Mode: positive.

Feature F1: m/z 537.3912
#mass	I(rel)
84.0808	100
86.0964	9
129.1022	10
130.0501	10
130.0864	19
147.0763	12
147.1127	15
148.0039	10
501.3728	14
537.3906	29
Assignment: C30H53N2O6+; most likely C30H52N2O6 as [M+H]+. No structure assigned. Class: Steroids and steroid derivatives. Estimated probability 0.77. It comes off at 3.2 min.
Peak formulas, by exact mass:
- 84.0808 C5H10N+
- 86.0964 C5H12N+
- 129.1022 C6H13N2O+
- 130.0501 C5H8NO3+
- 130.0864 C6H12NO2+
- 147.0763 C5H11N2O3+
- 147.1127 C6H15N2O2+
- 537.3906 precursor

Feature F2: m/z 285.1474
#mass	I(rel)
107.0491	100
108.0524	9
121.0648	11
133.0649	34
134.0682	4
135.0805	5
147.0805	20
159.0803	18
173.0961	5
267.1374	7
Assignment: [M+H-H2O]+, C18H22O4, OCC(Cc1cccc(O)c1)C(CO)Cc1cccc(O)c1, Enterodiol [level 2]. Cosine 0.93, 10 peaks. It comes off at 3.2 min.
Peak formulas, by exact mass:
- 107.0491 C7H7O+
- 121.0648 C8H9O+
- 133.0649 C9H9O+
- 135.0805 C9H11O+
- 147.0805 C10H11O+
- 159.0803 C11H11O+
- 173.0961 C12H13O+
- 267.1374 C18H19O2+ loss of H2O

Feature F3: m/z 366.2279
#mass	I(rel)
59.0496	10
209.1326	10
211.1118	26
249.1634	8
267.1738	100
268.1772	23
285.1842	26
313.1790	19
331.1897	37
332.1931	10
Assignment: C20H32NO5+; most likely C20H28O5 as [M+NH4]+. No structure assigned. Estimated probability 0.95. It comes off at 3.3 min.
Peak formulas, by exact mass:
- 59.0496 C3H7O+
- 249.1634 C19H21+
- 267.1738 C19H23O+ loss of CH9NO4
- 285.1842 C19H25O2+ loss of CH7NO3
- 313.1790 C20H25O3+ loss of 2 H2O + NH3
- 331.1897 C20H27O4+ loss of H2O + NH3

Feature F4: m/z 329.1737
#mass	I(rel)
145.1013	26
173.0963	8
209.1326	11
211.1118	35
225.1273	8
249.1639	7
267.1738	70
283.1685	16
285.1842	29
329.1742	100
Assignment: Ion formula C20H25O4+; adduct and structure open. Estimated probability 0.98. It comes off at 3.3 min.
Peak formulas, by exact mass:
- 145.1013 C11H13+
- 173.0963 C12H13O+
- 209.1326 C16H17+
- 211.1118 C15H15O+
- 225.1273 C16H17O+
- 249.1639 C19H21+ loss of CH4O4
- 267.1738 C19H23O+ loss of CH2O3
- 283.1685 C19H23O2+ loss of CH2O2
- 285.1842 C19H25O2+ loss of CO2
- 329.1742 precursor

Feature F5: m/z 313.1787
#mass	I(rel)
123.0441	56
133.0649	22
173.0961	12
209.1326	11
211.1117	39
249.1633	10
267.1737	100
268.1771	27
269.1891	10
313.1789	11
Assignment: Ion formula C20H25O3+; adduct and structure open. Estimated probability 1.00. It comes off at 3.3 min.
Peak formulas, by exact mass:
- 123.0441 C7H7O2+
- 133.0649 C9H9O+
- 173.0961 C12H13O+
- 209.1326 C16H17+
- 211.1117 C15H15O+
- 249.1633 C19H21+ loss of CH2O2 + H2O
- 267.1737 C19H23O+ loss of CH2O2
- 269.1891 C19H25O+ loss of CO2
- 313.1789 precursor

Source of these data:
Source: Mus musculus
Mass spectrometer: Q-Exactive
Preparation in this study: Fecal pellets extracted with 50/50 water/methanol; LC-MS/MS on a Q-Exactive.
Sample metadata: cage: 7; treatment: room air control; latitude and longitude as deposited: 32.84 N, 117.26 W; genotype: LDLR knockout; setting: On counter; material: feces; time: collection 3; dose: 6 weeks; medium: high-fat diet; extract: 50/50 water/methanol
Project: Mouse Fecal Metabolites
Keywords: Mouse, Fecal, Feces
Accession: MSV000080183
